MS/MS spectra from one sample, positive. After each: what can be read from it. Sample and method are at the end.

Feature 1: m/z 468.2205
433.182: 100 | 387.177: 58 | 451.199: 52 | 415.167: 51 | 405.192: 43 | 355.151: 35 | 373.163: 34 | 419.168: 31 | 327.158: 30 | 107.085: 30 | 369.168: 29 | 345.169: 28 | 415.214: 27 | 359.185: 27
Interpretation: Likely formula C23H30O9 ([M+NH4]+, ion C23H34NO9+). Elutes at 6.7 min.
Annotated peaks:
  433.182 = C23H29O8+
  419.168 = C22H27O8+
  387.177 = C22H27O6+
  373.163 = C21H25O6+
  369.168 = C22H25O5+
  359.185 = C21H27O5+
  355.151 = C21H23O5+
  345.169 = C20H25O5+
  327.158 = C20H23O4+
  107.085 = C8H11+

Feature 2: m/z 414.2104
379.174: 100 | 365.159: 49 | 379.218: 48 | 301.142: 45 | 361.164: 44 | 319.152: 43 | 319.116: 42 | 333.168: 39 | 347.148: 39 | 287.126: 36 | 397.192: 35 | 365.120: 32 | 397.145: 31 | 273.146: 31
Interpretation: Likely formula C20H28O8 ([M+NH4]+, ion C20H32NO8+). Elutes at 6.7 min.
Annotated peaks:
  379.174 = C20H27O7+
  365.159 = C19H25O7+
  361.164 = C20H25O6+
  347.148 = C19H23O6+
  333.168 = C19H25O5+
  319.152 = C18H23O5+
  319.116 = C17H19O6+
  301.142 = C18H21O4+
  287.126 = C17H19O4+
  273.146 = C17H21O3+

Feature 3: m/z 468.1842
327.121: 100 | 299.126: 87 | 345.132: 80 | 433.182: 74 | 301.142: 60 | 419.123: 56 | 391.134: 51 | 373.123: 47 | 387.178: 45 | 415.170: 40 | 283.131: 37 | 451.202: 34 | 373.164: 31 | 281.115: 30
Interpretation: The ion is C22H30NO10+. Elutes at 6.8 min.
Annotated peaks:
  373.164 = C21H25O6+
  345.132 = C19H21O6+
  327.121 = C19H19O5+
  301.142 = C18H21O4+
  299.126 = C18H19O4+
  283.131 = C18H19O3+

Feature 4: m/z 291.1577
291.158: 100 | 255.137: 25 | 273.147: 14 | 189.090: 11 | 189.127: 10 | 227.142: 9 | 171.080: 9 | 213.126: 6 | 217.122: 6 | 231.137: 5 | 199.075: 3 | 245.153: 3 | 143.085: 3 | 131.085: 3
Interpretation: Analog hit: 14-Hydroxy-Parthenolide | C=C1C(=O)OC2C1CCC(CO)=CCCC1(C)OC21 | [M+H]+ | delta +26.0157 | +C2H2. So [M+H]+ of C17H22O4. Reads as C2H2 more (two carbons and a double bond). The link is tentative. Elutes at 7.1 min.
Annotated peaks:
  291.158 = precursor
  273.147 = C17H21O3+
  255.137 = C17H19O2+
  245.153 = C16H21O2+
  231.137 = C15H19O2+
  227.142 = C16H19O+
  217.122 = C14H17O2+
  213.126 = C15H17O+
  189.127 = C13H17O+
  189.090 = C12H13O2+
  171.080 = C12H11O+
  143.085 = C11H11+
  131.085 = C10H11+

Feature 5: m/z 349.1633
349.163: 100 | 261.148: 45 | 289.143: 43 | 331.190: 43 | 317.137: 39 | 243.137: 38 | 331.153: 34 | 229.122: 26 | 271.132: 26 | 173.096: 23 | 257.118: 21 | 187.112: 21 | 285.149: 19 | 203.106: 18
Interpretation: The ion is C19H25O6+. Elutes at 7.2 min.
Annotated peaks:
  349.163 = precursor
  331.153 = C19H23O5+
  317.137 = C18H21O5+
  289.143 = C17H21O4+
  271.132 = C17H19O3+
  261.148 = C16H21O3+
  243.137 = C16H19O2+
  229.122 = C15H17O2+
  203.106 = C13H15O2+
  187.112 = C13H15O+
  173.096 = C12H13O+

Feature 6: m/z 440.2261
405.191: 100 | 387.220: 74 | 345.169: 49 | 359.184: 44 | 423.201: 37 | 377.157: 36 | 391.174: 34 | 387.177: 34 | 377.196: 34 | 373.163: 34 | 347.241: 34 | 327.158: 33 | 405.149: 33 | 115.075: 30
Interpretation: Likely formula C22H30O8 ([M+NH4]+, ion C22H34NO8+). Elutes at 7.3 min.
Annotated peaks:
  423.201 = C22H31O8+
  405.191 = C22H29O7+
  391.174 = C21H27O7+
  377.196 = C21H29O6+
  377.157 = C20H25O7+
  373.163 = C21H25O6+
  359.184 = C21H27O5+
  345.169 = C20H25O5+
  327.158 = C20H23O4+
  115.075 = C6H11O2+
Structure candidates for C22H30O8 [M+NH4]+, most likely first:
  Picrasin F, COC1=CC(C)C2CC3OC(=O)CC4(O)C(C)(O)C5OCOC5C(C2(C)C1=O)C34C: 0.26
  not listed: 0.74

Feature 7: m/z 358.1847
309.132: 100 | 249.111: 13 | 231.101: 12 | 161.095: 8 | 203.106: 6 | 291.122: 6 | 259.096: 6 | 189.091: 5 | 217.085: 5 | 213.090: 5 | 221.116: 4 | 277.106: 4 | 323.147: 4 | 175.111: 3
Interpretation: Likely formula C17H24O7 ([M+NH4]+, ion C17H28NO7+). Elutes at 7.4 min.
Annotated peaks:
  309.132 = C16H21O6+
  291.122 = C16H19O5+
  259.096 = C15H15O4+
  249.111 = C14H17O4+
  231.101 = C14H15O3+
  213.090 = C14H13O2+
  189.091 = C12H13O2+
  161.095 = C11H13O+

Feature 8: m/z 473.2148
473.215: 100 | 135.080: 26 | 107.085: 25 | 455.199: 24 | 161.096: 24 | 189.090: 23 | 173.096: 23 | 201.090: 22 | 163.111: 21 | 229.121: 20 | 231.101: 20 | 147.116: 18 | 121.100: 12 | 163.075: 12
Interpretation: The ion is C26H33O8+. Elutes at 7.4 min.
Annotated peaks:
  473.215 = precursor
  231.101 = C14H15O3+
  229.121 = C15H17O2+
  201.090 = C13H13O2+
  189.090 = C12H13O2+
  173.096 = C12H13O+
  163.111 = C11H15O+
  163.075 = C10H11O2+
  161.096 = C11H13O+
  147.116 = C11H15+
  135.080 = C9H11O+
  121.100 = C9H13+
  107.085 = C8H11+

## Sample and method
Source given for the study: environmental samples
Instrument: Q Exactive
Extract: solid phase extraction (PPL), methanol
Material: soil dissolved organic matter
Setting: Amazon rain-forest soil
Method: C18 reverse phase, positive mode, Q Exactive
Title: Soil DOM
